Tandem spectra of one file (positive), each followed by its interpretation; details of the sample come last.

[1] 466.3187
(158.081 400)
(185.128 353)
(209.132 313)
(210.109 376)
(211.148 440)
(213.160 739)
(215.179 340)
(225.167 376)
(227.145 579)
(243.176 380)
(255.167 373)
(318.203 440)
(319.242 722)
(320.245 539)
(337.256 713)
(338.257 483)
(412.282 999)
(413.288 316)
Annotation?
glycocholic acid, CC(CCC(=O)NCC(=O)O)C1CCC2C3C(O)CC4CC(O)CCC4(C)C3CC(O)C12C or a close isomer (C26H43NO6, [M+H]+). Likely class: Steroids and steroid derivatives. Confidence 0.98. Elutes at 284 s.
Candidates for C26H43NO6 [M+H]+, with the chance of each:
  glycocholic acid, CC(CCC(=O)NCC(=O)O)C1CCC2C3C(O)CC4CC(O)CCC4(C)C3CC(O)C12C (0.46)
  CC(CCC(=O)NCC(=O)O)C1CCC2C3(O)CCC4CC(O)CCC4(C)C3CC(O)C12C (0.12)
  not listed (0.42)
Peak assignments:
  412.282 C26H38NO3+
  338.257 C16H36NO6+
  337.256 C17H37O6+
  320.245 C16H34NO5+
  319.242 C24H31+
  318.203 C19H28NO3+
  243.176 C17H23O+
  227.145 C16H19O+
  215.179 C16H23+
  211.148 C16H19+
  209.132 C16H17+
  158.081 C7H12NO3+

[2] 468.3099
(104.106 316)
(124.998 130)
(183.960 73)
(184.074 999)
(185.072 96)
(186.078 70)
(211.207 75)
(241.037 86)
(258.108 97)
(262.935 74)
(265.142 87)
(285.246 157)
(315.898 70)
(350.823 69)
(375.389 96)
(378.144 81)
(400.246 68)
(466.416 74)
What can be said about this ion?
Ion formula C22H47NO7P+; adduct and structure open. Likely class: Glycerophospholipids. Confidence 0.99. Elutes at 343 s.
Peak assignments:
  400.246 C17H39NO7P+
  258.108 C8H21NO6P+
  211.207 C14H27O+
  124.998 C2H6O4P+
  104.106 C5H14NO+

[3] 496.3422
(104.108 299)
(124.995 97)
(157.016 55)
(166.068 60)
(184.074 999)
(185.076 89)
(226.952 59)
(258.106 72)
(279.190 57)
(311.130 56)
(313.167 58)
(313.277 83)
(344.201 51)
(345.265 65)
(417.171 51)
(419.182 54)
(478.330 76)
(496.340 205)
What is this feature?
Ion formula C24H51NO7P+; adduct and structure open. Likely class: Glycerophospholipids. Confidence 0.99. Elutes at 358 s.
Peak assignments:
  496.340 precursor
  478.330 C24H49NO6P+
  104.108 C5H14NO+

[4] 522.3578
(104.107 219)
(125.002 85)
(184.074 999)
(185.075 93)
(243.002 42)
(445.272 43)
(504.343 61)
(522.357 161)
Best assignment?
Ion formula C26H53NO7P+; adduct and structure open. Likely class: Glycerophospholipids. Confidence 1.00. Elutes at 383 s.
Peak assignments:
  522.357 precursor
  504.343 C26H51NO6P+
  445.272 C23H42O6P+
  104.107 C5H14NO+

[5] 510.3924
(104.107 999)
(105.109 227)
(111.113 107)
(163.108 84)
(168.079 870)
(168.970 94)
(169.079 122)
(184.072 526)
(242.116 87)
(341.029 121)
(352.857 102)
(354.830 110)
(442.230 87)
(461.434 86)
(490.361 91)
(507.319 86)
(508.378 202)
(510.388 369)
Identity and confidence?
Ion formula C26H57NO6P+; adduct and structure open. Likely class: Glycerophospholipids. Confidence 0.96. Elutes at 408 s.
Peak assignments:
  510.388 precursor
  184.072 C5H15NO4P+
  104.107 C5H14NO+

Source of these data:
Study organism: Scleractinia
Mass spectrometer: maXis
Preparation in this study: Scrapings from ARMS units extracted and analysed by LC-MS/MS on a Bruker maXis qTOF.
Study design: Scrapings from autonomous reef monitoring structures (ARMS) deployed around Papua New Guinea along a known pH gradient were profiled by LC-MS. The study aims to relate the metabolomes of the reef communities to the pH gradient.
Sample: method: maXis qTOF LC-MS; setting: coral reef with pH gradient, Papua New Guinea; material: ARMS unit scrapings
Project: Papua New Guinea pH gradient ARMS
